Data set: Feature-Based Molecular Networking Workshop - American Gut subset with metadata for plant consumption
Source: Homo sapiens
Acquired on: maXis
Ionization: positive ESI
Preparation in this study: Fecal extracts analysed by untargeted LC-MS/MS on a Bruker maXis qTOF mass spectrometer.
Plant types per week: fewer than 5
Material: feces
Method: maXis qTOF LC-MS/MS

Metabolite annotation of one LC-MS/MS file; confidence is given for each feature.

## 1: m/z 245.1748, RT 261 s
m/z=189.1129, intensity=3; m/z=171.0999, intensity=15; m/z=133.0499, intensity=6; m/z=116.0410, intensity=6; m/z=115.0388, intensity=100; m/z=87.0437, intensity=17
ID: C13H25O4+; most likely C13H24O4 as [M+H]+. No structure assigned. Likely class: Fatty Acyls.
Fragment ions: 133.0499: C5H9O4+ | 115.0388: C5H7O3+ | 87.0437: C4H7O2+
Chance of each structure for C13H24O4 [M+H]+: dibutyl pentanedioate, CCCCOC(=O)CCCC(=O)OCCCC, p=0.11 | bis(2-methylpropyl) pentanedioate, CC(C)COC(=O)CCCC(=O)OCC(C)C, p=0.09 | dibutyl 2-methylbutanedioate, CCCCOC(=O)CC(C)C(=O)OCCCC, p=0.06 | something else, p=0.74

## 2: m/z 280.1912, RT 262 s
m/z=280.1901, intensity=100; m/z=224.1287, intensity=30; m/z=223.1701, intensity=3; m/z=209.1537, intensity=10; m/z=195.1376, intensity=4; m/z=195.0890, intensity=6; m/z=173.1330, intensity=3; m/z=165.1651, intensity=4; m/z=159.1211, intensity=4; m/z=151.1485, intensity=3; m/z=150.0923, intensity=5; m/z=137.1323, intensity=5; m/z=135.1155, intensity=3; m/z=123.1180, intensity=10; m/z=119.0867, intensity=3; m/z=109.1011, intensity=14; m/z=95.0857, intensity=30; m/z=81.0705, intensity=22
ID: Ion formula C16H26NO3+; adduct and structure open.
Fragment ions: 280.1901: precursor | 224.1287: C12H18NO3+ | 223.1701: C14H23O2+ | 209.1537: C13H21O2+ | 195.1376: C12H19O2+ | 195.0890: C10H13NO3+• | 173.1330: C13H17+ | 165.1651: C12H21+ | 151.1485: C11H19+ | 150.0923: C9H12NO+ | 137.1323: C10H17+ | 123.1180: C9H15+ | 119.0867: C9H11+ | 109.1011: C8H13+ | 95.0857: C7H11+ | 81.0705: C6H9+

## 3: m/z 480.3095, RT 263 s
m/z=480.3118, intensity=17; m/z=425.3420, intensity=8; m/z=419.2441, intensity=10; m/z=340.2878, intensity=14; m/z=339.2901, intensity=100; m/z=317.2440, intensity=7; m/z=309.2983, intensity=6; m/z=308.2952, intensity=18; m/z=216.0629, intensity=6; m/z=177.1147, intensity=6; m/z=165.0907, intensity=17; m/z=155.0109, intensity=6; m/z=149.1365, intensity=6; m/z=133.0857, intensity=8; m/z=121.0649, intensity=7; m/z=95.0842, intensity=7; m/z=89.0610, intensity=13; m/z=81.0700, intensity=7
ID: lysophosphatidylethanolamine; LPE 18:1; C23H46NO7P; [M+H]+.
Fragment ions: 480.3118: precursor | 340.2878: C20H38NO3+ | 339.2901: C21H39O3+ | 308.2952: C20H38NO+ | 216.0629: C5H15NO6P+ | 165.0907: C10H13O2+ | 155.0109: C3H8O5P+ | 133.0857: C6H13O3+ | 121.0649: C8H9O+ | 89.0610: C4H9O2+ | 81.0700: C6H9+

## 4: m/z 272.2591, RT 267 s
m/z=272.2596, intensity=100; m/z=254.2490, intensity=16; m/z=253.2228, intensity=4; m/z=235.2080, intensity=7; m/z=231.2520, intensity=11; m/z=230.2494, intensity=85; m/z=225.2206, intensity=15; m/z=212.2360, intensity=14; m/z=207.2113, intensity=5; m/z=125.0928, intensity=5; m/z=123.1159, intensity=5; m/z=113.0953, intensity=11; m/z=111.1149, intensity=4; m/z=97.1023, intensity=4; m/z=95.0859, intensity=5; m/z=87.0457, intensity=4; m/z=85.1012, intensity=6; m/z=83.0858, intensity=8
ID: C16H34NO2+; most likely C16H33NO2 as [M+H]+. No structure assigned.
Fragment ions: 272.2596: precursor | 254.2490: C16H32NO+ | 230.2494: C14H32NO+ | 225.2206: C15H29O+ | 207.2113: C15H27+ | 113.0953: C7H13O+ | 97.1023: C7H13+ | 95.0859: C7H11+ | 85.1012: C6H13+ | 83.0858: C6H11+
Chance of each structure for C16H33NO2 [M+H]+: N-dodecyl-N-(2-hydroxyethyl)acetamide, CCCCCCCCCCCCN(CCO)C(C)=O, p=0.16 | CC(=O)NCCCCCCCCCCCCCCO (in silico), p=0.04 | something else, p=0.80

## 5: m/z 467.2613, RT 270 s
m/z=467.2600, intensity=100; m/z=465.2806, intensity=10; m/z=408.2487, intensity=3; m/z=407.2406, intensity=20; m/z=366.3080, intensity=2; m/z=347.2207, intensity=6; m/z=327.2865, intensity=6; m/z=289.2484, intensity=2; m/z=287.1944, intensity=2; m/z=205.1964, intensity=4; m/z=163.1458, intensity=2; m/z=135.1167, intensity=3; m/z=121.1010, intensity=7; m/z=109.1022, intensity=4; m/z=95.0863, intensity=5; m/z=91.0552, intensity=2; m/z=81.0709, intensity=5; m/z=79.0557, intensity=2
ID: C23H40NaO8+; most likely C23H40O8 as [M+Na]+. No structure assigned.
Fragment ions: 467.2600: precursor | 407.2406: C21H36NaO6+ | 205.1964: C15H25+ | 135.1167: C10H15+ | 121.1010: C9H13+ | 109.1022: C8H13+ | 95.0863: C7H11+ | 91.0552: C7H7+ | 81.0709: C6H9+
